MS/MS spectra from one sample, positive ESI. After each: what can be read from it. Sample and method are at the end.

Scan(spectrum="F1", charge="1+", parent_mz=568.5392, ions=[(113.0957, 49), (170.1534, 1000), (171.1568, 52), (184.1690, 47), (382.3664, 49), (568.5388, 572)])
Best formula C34H69N3O3 as [M+H]+; not identified further. Elutes at 503 s.
Assigned peaks: 113.0957 = C7H13O+; 170.1534 = C10H20NO+; 184.1690 = C11H22NO+; 382.3664 = C24H48NO2+ loss of C10H22N2O; 568.5388 = C34H70N3O3+ (precursor)

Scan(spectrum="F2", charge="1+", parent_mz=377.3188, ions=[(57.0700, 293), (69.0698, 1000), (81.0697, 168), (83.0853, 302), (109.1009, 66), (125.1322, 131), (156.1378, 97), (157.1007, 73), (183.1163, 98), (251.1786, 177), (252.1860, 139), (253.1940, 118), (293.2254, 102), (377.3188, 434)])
Composition C28H41+; not identified further. Class: Steroids and steroid derivatives. Estimated probability 1.00. Elutes at 500 s.
Assigned peaks: 57.0700 = C4H9+; 69.0698 = C5H9+; 81.0697 = C6H9+; 83.0853 = C6H11+; 109.1009 = C8H13+; 125.1322 = C9H17+; 157.1007 = C12H13+; 183.1163 = C14H15+ loss of C14H26; 251.1786 = C19H23+ loss of C9H18; 252.1860 = C19H24+•; 253.1940 = C19H25+ loss of C9H16; 293.2254 = C22H29+ loss of C6H12; 377.3188 = C28H41+ (precursor)

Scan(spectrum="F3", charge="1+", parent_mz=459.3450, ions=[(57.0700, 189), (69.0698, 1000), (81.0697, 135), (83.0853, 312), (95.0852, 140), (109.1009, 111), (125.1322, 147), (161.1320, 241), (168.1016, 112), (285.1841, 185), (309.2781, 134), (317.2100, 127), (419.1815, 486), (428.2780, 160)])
Composition C29H47O4+; not identified further. Estimated probability 1.00. Elutes at 508 s.
Assigned peaks: 57.0700 = C4H9+; 69.0698 = C5H9+; 81.0697 = C6H9+; 83.0853 = C6H11+; 95.0852 = C7H11+; 109.1009 = C8H13+; 125.1322 = C9H17+; 161.1320 = C12H17+; 285.1841 = C19H25O2+ loss of C10H22O2; 309.2781 = C20H37O2+ loss of C9H10O2; 317.2100 = C20H29O3+ loss of C9H18O

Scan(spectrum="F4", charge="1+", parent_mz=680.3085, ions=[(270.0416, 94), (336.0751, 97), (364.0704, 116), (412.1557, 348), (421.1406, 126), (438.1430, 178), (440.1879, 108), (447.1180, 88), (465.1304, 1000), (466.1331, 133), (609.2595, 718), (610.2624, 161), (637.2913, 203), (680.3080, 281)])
No annotation. Elutes at 494 s.

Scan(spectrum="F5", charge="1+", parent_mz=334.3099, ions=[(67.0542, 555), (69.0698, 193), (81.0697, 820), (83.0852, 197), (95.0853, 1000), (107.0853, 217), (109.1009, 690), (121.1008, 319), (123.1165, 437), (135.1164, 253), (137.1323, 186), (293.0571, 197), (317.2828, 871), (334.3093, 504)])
Composition C22H40NO+; not identified further. Class: Fatty Acyls. Estimated probability 1.00. Elutes at 503 s.
Assigned peaks: 67.0542 = C5H7+; 69.0698 = C5H9+; 81.0697 = C6H9+; 83.0852 = C6H11+; 95.0853 = C7H11+; 107.0853 = C8H11+; 109.1009 = C8H13+; 121.1008 = C9H13+; 123.1165 = C9H15+; 135.1164 = C10H15+ loss of C12H25NO; 137.1323 = C10H17+ loss of C12H23NO; 317.2828 = C22H37O+ loss of NH3; 334.3093 = C22H40NO+ (precursor)

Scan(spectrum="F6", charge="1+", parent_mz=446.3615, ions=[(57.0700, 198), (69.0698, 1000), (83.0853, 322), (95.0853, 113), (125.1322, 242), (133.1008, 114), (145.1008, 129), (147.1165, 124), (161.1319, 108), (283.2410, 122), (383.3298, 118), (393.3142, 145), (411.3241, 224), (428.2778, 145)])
C28H48NO3+; most likely C28H44O3 as [M+NH4]+. No structure assigned. Estimated probability 0.98. Elutes at 486 s.
Possible structures for C28H44O3 [M+NH4]+ (probability): Ergosterol peroxide, CC(C)C(C)C=CC(C)C1CCC2C1(C)CCC1C23C=CC2(CC(O)CCC12C)OO3, p=0.30; none of these, p=0.70
Assigned peaks: 57.0700 = C4H9+; 69.0698 = C5H9+; 83.0853 = C6H11+; 95.0853 = C7H11+; 125.1322 = C9H17+; 133.1008 = C10H13+; 145.1008 = C11H13+; 147.1165 = C11H15+; 161.1319 = C12H17+; 283.2410 = C21H31+ loss of C7H17NO3; 383.3298 = C27H43O+ loss of CH5NO2; 393.3142 = C28H41O+ loss of 2 H2O + NH3; 411.3241 = C28H43O2+ loss of H2O + NH3

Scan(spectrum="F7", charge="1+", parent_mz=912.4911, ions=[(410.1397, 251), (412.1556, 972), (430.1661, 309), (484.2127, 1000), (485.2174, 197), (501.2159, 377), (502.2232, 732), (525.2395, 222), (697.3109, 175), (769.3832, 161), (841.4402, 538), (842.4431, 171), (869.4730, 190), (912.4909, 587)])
No annotation. Elutes at 494 s.

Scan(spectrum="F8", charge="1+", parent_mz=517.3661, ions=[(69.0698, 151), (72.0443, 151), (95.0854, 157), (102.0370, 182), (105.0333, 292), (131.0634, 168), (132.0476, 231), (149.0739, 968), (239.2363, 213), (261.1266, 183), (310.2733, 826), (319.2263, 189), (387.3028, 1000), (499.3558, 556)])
C27H53N2O5S+; most likely C27H52N2O5S as [M+H]+. No structure assigned. Class: Fatty Acyls. Estimated probability 0.96. Elutes at 488 s.
Possible structures for C27H52N2O5S [M+H]+ (probability): CCCCCCCCCCCCCCCC(=O)SCCNC(=O)CCNC(=O)C(O)C(C)(C)CO (in silico), p=0.14; CC(C)CCCCCCCCCCCCC(=O)SCCNC(=O)CCNC(=O)C(O)C(C)(C)CO (in silico), p=0.03; none of these, p=0.83
Assigned peaks: 69.0698 = C5H9+; 72.0443 = C3H6NO+; 95.0854 = C7H11+; 102.0370 = C4H8NS+; 105.0333 = C7H5O+; 131.0634 = C5H11N2S+; 132.0476 = C5H10NOS+; 149.0739 = C5H13N2OS+; 239.2363 = C16H31O+; 310.2733 = C19H36NO2+; 387.3028 = C21H43N2O2S+ loss of C6H10O3; 499.3558 = C27H51N2O4S+ loss of H2O

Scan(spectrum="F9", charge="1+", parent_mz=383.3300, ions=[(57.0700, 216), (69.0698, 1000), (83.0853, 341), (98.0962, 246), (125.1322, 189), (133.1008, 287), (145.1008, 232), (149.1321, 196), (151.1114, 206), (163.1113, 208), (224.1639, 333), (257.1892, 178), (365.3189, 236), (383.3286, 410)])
Composition C27H43O+; not identified further. Estimated probability 1.00. Elutes at 487 s.
Assigned peaks: 57.0700 = C4H9+; 69.0698 = C5H9+; 83.0853 = C6H11+; 125.1322 = C9H17+; 133.1008 = C10H13+; 145.1008 = C11H13+; 149.1321 = C11H17+; 151.1114 = C10H15O+; 163.1113 = C11H15O+; 257.1892 = C18H25O+ loss of C9H18; 365.3189 = C27H41+ loss of H2O; 383.3286 = C27H43O+ (precursor)

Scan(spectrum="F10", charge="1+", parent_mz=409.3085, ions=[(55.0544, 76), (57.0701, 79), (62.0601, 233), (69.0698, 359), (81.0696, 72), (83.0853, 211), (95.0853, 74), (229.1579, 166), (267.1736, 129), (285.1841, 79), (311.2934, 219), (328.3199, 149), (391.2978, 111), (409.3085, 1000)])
Composition C28H41O2+; not identified further. Estimated probability 0.97. Elutes at 498 s.
Assigned peaks: 55.0544 = C4H7+; 57.0701 = C4H9+; 69.0698 = C5H9+; 81.0696 = C6H9+; 83.0853 = C6H11+; 95.0853 = C7H11+; 229.1579 = C16H21O+ loss of C12H20O; 267.1736 = C19H23O+ loss of C9H18O; 285.1841 = C19H25O2+ loss of C9H16; 391.2978 = C28H39O+ loss of H2O; 409.3085 = C28H41O2+ (precursor)

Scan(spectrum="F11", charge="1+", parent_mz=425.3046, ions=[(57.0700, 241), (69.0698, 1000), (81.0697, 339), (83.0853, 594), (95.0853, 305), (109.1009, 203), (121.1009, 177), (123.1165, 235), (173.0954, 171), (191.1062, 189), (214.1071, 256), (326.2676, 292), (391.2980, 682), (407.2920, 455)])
Composition C28H41O3+; not identified further. Class: Steroids and steroid derivatives. Estimated probability 1.00. Elutes at 489 s.
Assigned peaks: 57.0700 = C4H9+; 69.0698 = C5H9+; 81.0697 = C6H9+; 83.0853 = C6H11+; 95.0853 = C7H11+; 109.1009 = C8H13+; 121.1009 = C9H13+; 123.1165 = C9H15+; 173.0954 = C12H13O+; 191.1062 = C12H15O2+; 407.2920 = C28H39O2+ loss of H2O

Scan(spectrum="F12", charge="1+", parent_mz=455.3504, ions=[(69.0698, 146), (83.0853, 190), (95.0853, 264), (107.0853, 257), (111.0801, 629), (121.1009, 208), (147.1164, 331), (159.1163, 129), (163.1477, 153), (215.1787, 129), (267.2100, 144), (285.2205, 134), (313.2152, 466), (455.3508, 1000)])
Composition C30H47O3+; not identified further. Estimated probability 1.00. Elutes at 489 s.
Assigned peaks: 69.0698 = C5H9+; 83.0853 = C6H11+; 95.0853 = C7H11+; 107.0853 = C8H11+; 111.0801 = C7H11O+; 121.1009 = C9H13+; 147.1164 = C11H15+; 159.1163 = C12H15+; 163.1477 = C12H19+; 215.1787 = C16H23+; 267.2100 = C20H27+ loss of C10H20O3; 285.2205 = C20H29O+ loss of C10H18O2; 313.2152 = C21H29O2+ loss of C9H18O; 455.3508 = C30H47O3+ (precursor)

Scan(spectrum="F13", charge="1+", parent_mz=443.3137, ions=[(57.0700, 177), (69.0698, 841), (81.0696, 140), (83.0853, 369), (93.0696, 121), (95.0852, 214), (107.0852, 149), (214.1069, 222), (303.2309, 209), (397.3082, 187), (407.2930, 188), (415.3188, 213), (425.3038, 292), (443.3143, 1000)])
Composition C28H43O4+; not identified further. Estimated probability 1.00. Elutes at 496 s.
Assigned peaks: 57.0700 = C4H9+; 69.0698 = C5H9+; 81.0696 = C6H9+; 83.0853 = C6H11+; 93.0696 = C7H9+; 95.0852 = C7H11+; 107.0852 = C8H11+; 303.2309 = C20H31O2+ loss of C8H12O2; 397.3082 = C27H41O2+ loss of CH2O2; 407.2930 = C28H39O2+ loss of 2 H2O; 415.3188 = C27H43O3+ loss of CO; 425.3038 = C28H41O3+ loss of H2O; 443.3143 = C28H43O4+ (precursor)

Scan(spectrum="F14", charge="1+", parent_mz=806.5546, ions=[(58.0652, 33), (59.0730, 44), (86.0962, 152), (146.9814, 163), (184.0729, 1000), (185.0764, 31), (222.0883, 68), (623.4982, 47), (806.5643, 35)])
No annotation. Elutes at 505 s.

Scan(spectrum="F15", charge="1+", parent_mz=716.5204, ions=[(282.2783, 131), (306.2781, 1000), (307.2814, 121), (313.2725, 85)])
Composition C39H75NO8P+; not identified further. Class: Glycerophospholipids. Estimated probability 0.96. Elutes at 488 s.
Assigned peaks: 282.2783 = C18H36NO+; 306.2781 = C20H36NO+; 313.2725 = C19H37O3+

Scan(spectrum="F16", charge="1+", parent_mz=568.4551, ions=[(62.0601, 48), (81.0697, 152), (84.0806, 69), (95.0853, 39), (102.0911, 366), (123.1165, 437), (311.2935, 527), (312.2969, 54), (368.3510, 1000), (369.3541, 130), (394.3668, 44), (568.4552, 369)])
C33H62NO6+; most likely C33H61NO6 as [M+H]+. No structure assigned. Class: Fatty Acyls. Estimated probability 0.97. Elutes at 495 s.
Possible structures for C33H61NO6 [M+H]+ (probability): CCCCCCCCCCCCCCCCCC(=O)OCCN1C(C)(C)CC(OC(=O)CCC(=O)O)CC1(C)C (in silico), p=0.22; none of these, p=0.78
Assigned peaks: 62.0601 = C2H8NO+; 81.0697 = C6H9+; 84.0806 = C5H10N+; 102.0911 = C5H12NO+; 123.1165 = C9H15+; 311.2935 = C20H39O2+; 368.3510 = C23H46NO2+; 394.3668 = C25H48NO2+ loss of C8H14O4; 568.4552 = C33H62NO6+ (precursor)

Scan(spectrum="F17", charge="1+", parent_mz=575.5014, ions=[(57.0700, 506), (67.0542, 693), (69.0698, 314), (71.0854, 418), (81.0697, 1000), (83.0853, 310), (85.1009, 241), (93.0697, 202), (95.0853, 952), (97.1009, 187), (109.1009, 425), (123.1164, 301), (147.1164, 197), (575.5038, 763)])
C37H67O4+; most likely C37H68O5 as [M+H-H2O]+. No structure assigned. Class: Glycerolipids. Estimated probability 0.95. Elutes at 507 s.
Assigned peaks: 57.0700 = C4H9+; 67.0542 = C5H7+; 69.0698 = C5H9+; 71.0854 = C5H11+; 81.0697 = C6H9+; 83.0853 = C6H11+; 85.1009 = C6H13+; 93.0697 = C7H9+; 95.0853 = C7H11+; 97.1009 = C7H13+; 109.1009 = C8H13+; 123.1164 = C9H15+; 147.1164 = C11H15+; 575.5038 = C37H67O4+ (precursor)

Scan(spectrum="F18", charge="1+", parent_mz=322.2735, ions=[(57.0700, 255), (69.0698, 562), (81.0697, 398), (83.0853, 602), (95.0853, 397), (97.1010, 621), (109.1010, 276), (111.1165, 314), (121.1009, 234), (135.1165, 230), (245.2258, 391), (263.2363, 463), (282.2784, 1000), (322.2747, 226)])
Composition C20H36NO2+; not identified further. Estimated probability 0.97. Elutes at 486 s.
Assigned peaks: 57.0700 = C4H9+; 69.0698 = C5H9+; 81.0697 = C6H9+; 83.0853 = C6H11+; 95.0853 = C7H11+; 97.1010 = C7H13+; 109.1010 = C8H13+; 111.1165 = C8H15+; 121.1009 = C9H13+; 135.1165 = C10H15+ loss of C10H21NO2; 245.2258 = C18H29+ loss of C2H7NO2; 263.2363 = C18H31O+ loss of C2H5NO; 322.2747 = C20H36NO2+ (precursor)

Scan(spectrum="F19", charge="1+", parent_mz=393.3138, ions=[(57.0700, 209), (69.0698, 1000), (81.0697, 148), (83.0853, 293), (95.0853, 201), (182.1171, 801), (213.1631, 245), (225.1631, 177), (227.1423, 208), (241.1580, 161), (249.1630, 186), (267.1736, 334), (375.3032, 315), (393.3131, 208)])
Composition C28H41O+; not identified further. Class: Steroids and steroid derivatives. Estimated probability 0.96. Elutes at 498 s.
Assigned peaks: 57.0700 = C4H9+; 69.0698 = C5H9+; 81.0697 = C6H9+; 83.0853 = C6H11+; 95.0853 = C7H11+; 213.1631 = C16H21+ loss of C12H20O; 225.1631 = C17H21+ loss of C11H20O; 227.1423 = C16H19O+ loss of C12H22; 241.1580 = C17H21O+ loss of C11H20; 249.1630 = C19H21+ loss of C9H20O; 267.1736 = C19H23O+ loss of C9H18; 375.3032 = C28H39+ loss of H2O; 393.3131 = C28H41O+ (precursor)

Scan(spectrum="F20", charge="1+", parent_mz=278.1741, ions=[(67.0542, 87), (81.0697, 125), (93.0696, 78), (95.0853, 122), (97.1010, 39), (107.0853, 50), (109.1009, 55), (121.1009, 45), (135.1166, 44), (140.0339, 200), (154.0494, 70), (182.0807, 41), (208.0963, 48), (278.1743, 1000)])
C16H24NO3+; most likely C16H23NO3 as [M+H]+. No structure assigned. Estimated probability 0.99. Elutes at 496 s.
Possible structures for C16H23NO3 [M+H]+ (probability): Cordypyridone B, C=CC1(C)CC(C)CC(C)C1c1c(O)ccn(O)c1=O, p=0.18; CC1CC(C)C2c3c(ccn(O)c3=O)OC(C)C2(C)C1, p=0.08; Asperpyridone A, COn1ccc2c(c1=O)C1C(C)CC(C)CC1C(C)O2, p=0.04; Hypocrellutin A, CC1CC(C)C2c3c(ccn(O)c3=O)OC(C)(C1)C2C, p=0.04; Methyl pyridoxatin, C=CC1CC(C)CC(C)C1c1c(O)ccn(OC)c1=O, p=0.03; none of these, p=0.63
Assigned peaks: 67.0542 = C5H7+; 81.0697 = C6H9+ loss of C10H15NO3; 93.0696 = C7H9+ loss of C9H15NO3; 95.0853 = C7H11+ loss of C9H13NO3; 97.1010 = C7H13+ loss of C9H11NO3; 107.0853 = C8H11+ loss of C8H13NO3; 109.1009 = C8H13+ loss of C8H11NO3; 121.1009 = C9H13+ loss of C7H11NO3; 135.1166 = C10H15+ loss of C6H9NO3; 140.0339 = C6H6NO3+ loss of C10H18; 154.0494 = C7H8NO3+ loss of C9H16; 182.0807 = C9H12NO3+ loss of C7H12; 208.0963 = C11H14NO3+ loss of C5H10; 278.1743 = C16H24NO3+ (precursor)

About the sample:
Source: Alternaria
MS platform: Q Exactive
Preparation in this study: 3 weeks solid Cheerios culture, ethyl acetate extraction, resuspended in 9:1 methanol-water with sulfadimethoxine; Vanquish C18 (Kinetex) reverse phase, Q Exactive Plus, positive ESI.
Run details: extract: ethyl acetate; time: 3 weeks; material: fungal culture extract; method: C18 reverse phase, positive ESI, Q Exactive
Title: Chemical and Genetic Fungal Diversity
